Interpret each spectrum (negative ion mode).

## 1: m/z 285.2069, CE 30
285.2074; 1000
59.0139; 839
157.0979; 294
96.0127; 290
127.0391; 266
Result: The ion is C16H29O4-. (p = 0.96). Observed at 16.6 min.
Peaks:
  285.2074 C16H29O4- precursor
  127.0391 C6H7O3- (loss of C10H22O)
  59.0139 C2H3O2-

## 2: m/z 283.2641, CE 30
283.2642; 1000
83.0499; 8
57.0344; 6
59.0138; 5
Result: The ion is C18H35O2-. May be an in-source fragment. (p = 0.99). Observed at 16.6 min.
Peaks:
  283.2642 C18H35O2- precursor
  83.0499 C5H7O-
  59.0138 C2H3O2-
  57.0344 C3H5O-

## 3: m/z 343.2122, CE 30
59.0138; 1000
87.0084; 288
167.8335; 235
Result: The ion is C18H31O6-. (p = 0.94). Observed at 16.6 min.
Peaks:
  87.0084 C3H3O3-
  59.0138 C2H3O2-

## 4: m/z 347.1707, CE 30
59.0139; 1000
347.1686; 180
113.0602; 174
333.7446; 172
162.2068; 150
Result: The ion is C16H27O8-. (p = 0.94). Observed at 16.6 min.
Peaks:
  347.1686 C16H27O8- precursor
  113.0602 C6H9O2-
  59.0139 C2H3O2-

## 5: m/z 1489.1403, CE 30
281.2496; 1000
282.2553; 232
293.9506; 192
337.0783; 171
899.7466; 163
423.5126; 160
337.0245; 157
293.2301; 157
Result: Not annotated. Observed at 16.6 min.

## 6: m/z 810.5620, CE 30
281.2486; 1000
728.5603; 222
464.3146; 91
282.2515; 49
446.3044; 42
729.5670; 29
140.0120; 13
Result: Unassigned. Observed at 16.6 min.

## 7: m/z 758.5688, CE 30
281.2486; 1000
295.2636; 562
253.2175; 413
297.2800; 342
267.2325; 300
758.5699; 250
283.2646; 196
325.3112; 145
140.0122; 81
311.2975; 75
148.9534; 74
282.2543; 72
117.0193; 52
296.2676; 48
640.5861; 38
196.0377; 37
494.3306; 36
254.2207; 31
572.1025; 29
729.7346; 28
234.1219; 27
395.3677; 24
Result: phosphatidylethanolamine; PE 37:1; C42H82NO8P; [M-H]-. Observed at 16.6 min.
Peaks:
  758.5699 C42H81NO8P- precursor
  325.3112 C21H41O2-
  297.2800 C19H37O2-
  295.2636 C19H35O2-
  283.2646 C18H35O2-
  281.2486 C18H33O2-
  267.2325 C17H31O2-
  253.2175 C16H29O2-
  140.0122 C2H7NO4P-
  117.0193 C4H5O4-

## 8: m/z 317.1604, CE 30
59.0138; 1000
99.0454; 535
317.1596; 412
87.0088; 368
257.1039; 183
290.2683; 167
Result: The ion is C15H25O7-. (p = 0.97). Observed at 16.6 min.
Peaks:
  317.1596 C15H25O7- precursor
  257.1039 C12H17O6- (loss of C3H8O)
  99.0454 C5H7O2-
  87.0088 C3H3O3-
  59.0138 C2H3O2-

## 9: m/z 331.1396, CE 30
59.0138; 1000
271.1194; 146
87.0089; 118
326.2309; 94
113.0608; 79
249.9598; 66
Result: The ion is C15H23O8-. (p = 0.99). Observed at 16.6 min.
Peaks:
  271.1194 C13H19O6- (loss of C2H4O2)
  113.0608 C6H9O2-
  87.0089 C3H3O3-
  59.0138 C2H3O2-

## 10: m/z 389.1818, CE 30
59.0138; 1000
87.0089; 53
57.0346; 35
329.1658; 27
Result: The ion is C18H29O9-. (p = 0.99). Observed at 16.6 min.
Peaks:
  87.0089 C3H3O3-
  59.0138 C2H3O2-

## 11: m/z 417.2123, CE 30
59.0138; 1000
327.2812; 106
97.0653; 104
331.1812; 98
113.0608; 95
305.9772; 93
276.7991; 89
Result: The ion is C20H33O9-. (p = 0.97). Observed at 16.7 min.
Peaks:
  113.0608 C6H9O2-
  97.0653 C6H9O-
  59.0138 C2H3O2-

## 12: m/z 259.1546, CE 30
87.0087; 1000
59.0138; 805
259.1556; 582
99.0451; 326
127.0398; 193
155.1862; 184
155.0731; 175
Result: The ion is C13H23O5-. (p = 1.00). Observed at 16.7 min.
Peaks:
  259.1556 C13H23O5- precursor
  127.0398 C6H7O3- (loss of C7H16O2)
  99.0451 C5H7O2- (loss of C8H16O3)
  87.0087 C3H3O3- (loss of C10H20O2)
  59.0138 C2H3O2-

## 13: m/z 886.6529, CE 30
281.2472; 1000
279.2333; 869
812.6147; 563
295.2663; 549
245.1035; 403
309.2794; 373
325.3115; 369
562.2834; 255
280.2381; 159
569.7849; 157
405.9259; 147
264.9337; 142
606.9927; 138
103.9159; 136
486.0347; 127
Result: PC 18:2_21:0, C47H90NO8P, [M+CH3COO]-; phosphatidylcholine by its class-specific fragments. Observed at 16.7 min.
Peaks:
  325.3115 C21H41O2-
  309.2794 C20H37O2-
  279.2333 C18H31O2-
  245.1035 C11H17O6-

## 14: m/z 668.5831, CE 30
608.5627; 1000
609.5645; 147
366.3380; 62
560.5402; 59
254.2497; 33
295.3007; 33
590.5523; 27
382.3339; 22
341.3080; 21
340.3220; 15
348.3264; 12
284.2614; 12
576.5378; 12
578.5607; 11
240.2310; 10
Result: The ion is C40H78NO6-. (p = 1.00). Observed at 16.7 min.
Peaks:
  608.5627 C38H74NO4- (loss of C2H4O2)
  560.5402 C37H70NO2- (loss of C3H8O4)
  366.3380 C23H44NO2-

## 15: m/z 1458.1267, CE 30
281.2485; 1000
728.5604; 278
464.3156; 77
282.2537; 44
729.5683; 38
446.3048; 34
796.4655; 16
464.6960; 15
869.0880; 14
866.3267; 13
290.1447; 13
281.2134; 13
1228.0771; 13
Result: The ion is C82H159N2O14P2-. Another ion of the same compound would help confirm this. (p = 0.98). Observed at 16.7 min.
Peaks:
  464.3156 C23H47NO6P-
  281.2485 C18H33O2-

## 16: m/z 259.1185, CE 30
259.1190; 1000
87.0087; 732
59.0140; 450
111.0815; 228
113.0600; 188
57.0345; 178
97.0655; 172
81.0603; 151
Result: The ion is C12H19O6-. (p = 1.00). Observed at 16.7 min.
Peaks:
  259.1190 C12H19O6- precursor
  113.0600 C6H9O2- (loss of C6H10O4)
  111.0815 C7H11O- (loss of C5H8O5)
  97.0655 C6H9O- (loss of C6H10O5)
  87.0087 C3H3O3- (loss of C9H16O3)
  59.0140 C2H3O2-
  57.0345 C3H5O-

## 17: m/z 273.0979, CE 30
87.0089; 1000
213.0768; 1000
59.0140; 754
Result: The ion is C12H17O7-. (p = 0.99). Observed at 16.7 min.
Peaks:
  213.0768 C10H13O5- (loss of C2H4O2)
  87.0089 C3H3O3- (loss of C9H14O4)
  59.0140 C2H3O2-

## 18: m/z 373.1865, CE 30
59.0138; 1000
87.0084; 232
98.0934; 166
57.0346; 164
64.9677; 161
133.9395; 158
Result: The ion is C18H29O8-. (p = 0.98). Observed at 16.7 min.
Peaks:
  87.0084 C3H3O3-
  59.0138 C2H3O2-
  57.0346 C3H5O-

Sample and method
Organism or sample type: Caenorhabditis elegans
Mass spectrometer: Thermo Orbitrap ID-X Tribrid
Preparation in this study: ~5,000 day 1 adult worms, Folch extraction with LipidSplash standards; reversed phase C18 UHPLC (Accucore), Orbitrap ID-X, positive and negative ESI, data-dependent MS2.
Sample: medium: NGM plates with OP50, 51 mM NaCl; material: whole worms (day 1 adults); genotype: osm-8(dr170) ptr-23(dr180) double mutant; method: negative mode lipidomics, C18; time: day 1 adult
Project: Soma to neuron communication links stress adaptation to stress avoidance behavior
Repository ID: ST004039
